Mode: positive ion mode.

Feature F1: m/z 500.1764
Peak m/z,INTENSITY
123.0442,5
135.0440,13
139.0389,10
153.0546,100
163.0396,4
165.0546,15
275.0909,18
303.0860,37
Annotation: Ion C22H30NO12+, likely [M+NH4]+ of C22H26O12; structure open. RT = 217 s.
Assigned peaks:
  123.0442 = C7H7O2+
  135.0440 = C8H7O2+
  139.0389 = C7H7O3+
  153.0546 = C8H9O3+
  163.0396 = C9H7O3+
  165.0546 = C9H9O3+
  275.0909 = C15H15O5+
  303.0860 = C16H15O6+ (C6H15NO6 lost)

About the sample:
Organism or sample type: Hemigraphis
Acquired on: Orbitrap Fusion
Study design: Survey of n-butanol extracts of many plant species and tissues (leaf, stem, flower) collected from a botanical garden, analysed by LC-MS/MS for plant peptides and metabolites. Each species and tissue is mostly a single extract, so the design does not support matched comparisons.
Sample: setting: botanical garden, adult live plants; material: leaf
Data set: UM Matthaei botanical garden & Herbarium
